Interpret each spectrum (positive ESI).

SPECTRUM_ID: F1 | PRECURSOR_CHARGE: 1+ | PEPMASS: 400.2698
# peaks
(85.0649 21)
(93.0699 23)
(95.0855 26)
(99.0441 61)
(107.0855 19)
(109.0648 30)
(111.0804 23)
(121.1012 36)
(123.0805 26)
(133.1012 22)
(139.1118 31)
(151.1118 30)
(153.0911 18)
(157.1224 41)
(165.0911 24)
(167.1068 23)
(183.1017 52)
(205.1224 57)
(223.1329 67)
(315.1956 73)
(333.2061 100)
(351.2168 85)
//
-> Composition C21H38NO6+; not identified further. tR 9.5 min.
Peak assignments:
  85.0649 C5H9O+
  93.0699 C7H9+
  95.0855 C7H11+
  99.0441 C5H7O2+
  107.0855 C8H11+
  109.0648 C7H9O+
  111.0804 C7H11O+
  139.1118 C9H15O+
  157.1224 C9H17O2+
  183.1017 C10H15O3+
  205.1224 C13H17O2+
  223.1329 C13H19O3+
  315.1956 C20H27O3+
  333.2061 C20H29O4+
  351.2168 C20H31O5+

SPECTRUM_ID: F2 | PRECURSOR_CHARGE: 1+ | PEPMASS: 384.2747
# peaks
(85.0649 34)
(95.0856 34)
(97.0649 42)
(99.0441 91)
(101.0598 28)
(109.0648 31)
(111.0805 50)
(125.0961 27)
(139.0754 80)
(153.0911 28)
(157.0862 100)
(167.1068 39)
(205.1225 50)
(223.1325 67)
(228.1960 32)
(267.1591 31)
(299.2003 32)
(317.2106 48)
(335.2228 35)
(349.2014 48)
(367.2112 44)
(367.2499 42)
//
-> Composition C21H38NO5+; not identified further. tR 9.5 min.
Peak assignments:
  85.0649 C5H9O+
  95.0856 C7H11+
  97.0649 C6H9O+
  99.0441 C5H7O2+
  101.0598 C5H9O2+
  109.0648 C7H9O+
  111.0805 C7H11O+
  157.0862 C8H13O3+
  205.1225 C13H17O2+
  223.1325 C13H19O3+
  228.1960 C13H26NO2+
  267.1591 C15H23O4+
  299.2003 C20H27O2+
  317.2106 C20H29O3+
  335.2228 C20H31O4+

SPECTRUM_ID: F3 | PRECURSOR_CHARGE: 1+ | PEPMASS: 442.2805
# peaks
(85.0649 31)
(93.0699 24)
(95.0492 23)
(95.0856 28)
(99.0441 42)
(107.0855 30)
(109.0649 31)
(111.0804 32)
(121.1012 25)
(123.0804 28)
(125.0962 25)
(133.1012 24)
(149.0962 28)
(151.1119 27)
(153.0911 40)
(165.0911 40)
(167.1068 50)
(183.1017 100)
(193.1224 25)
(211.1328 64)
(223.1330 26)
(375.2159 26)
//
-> Ion C23H40NO7+, likely [M+NH4]+ of C23H36O7; structure open. tR 9.5 min.
Peak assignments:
  85.0649 C5H9O+
  93.0699 C7H9+
  95.0492 C6H7O+
  95.0856 C7H11+
  99.0441 C5H7O2+
  107.0855 C8H11+
  109.0649 C7H9O+
  111.0804 C7H11O+
  183.1017 C10H15O3+
  193.1224 C12H17O2+
  211.1328 C12H19O3+
  223.1330 C13H19O3+
  375.2159 C22H31O5+

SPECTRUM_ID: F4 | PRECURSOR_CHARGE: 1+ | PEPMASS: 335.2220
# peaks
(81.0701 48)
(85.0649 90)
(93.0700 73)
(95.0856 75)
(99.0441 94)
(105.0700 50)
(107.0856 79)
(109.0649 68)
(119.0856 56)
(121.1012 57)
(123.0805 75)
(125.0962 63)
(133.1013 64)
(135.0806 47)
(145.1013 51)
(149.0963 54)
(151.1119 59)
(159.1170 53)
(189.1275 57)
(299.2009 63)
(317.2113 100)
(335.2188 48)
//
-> Composition C20H31O4+; not identified further. tR 9.5 min.
Peak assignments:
  81.0701 C6H9+
  85.0649 C5H9O+
  93.0700 C7H9+
  95.0856 C7H11+
  99.0441 C5H7O2+
  105.0700 C8H9+
  107.0856 C8H11+
  109.0649 C7H9O+
  119.0856 C9H11+
  159.1170 C12H15+
  189.1275 C13H17O+
  299.2009 C20H27O2+
  317.2113 C20H29O3+
  335.2188 precursor

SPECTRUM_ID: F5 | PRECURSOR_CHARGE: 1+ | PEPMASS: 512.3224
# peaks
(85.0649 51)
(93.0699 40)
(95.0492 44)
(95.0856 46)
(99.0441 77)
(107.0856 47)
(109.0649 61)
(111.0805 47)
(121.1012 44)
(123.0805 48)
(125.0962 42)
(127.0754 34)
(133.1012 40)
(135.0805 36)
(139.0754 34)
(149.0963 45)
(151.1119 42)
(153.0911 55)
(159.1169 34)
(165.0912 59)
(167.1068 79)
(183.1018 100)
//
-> Ion C27H46NO8+, likely [M+NH4]+ of C27H42O8; structure open. tR 9.5 min.
Peak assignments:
  85.0649 C5H9O+
  93.0699 C7H9+
  95.0492 C6H7O+
  95.0856 C7H11+
  99.0441 C5H7O2+
  107.0856 C8H11+
  109.0649 C7H9O+
  111.0805 C7H11O+
  159.1169 C12H15+
  183.1018 C10H15O3+

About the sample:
Source given for the study: environmental samples
MS platform: Q Exactive
Study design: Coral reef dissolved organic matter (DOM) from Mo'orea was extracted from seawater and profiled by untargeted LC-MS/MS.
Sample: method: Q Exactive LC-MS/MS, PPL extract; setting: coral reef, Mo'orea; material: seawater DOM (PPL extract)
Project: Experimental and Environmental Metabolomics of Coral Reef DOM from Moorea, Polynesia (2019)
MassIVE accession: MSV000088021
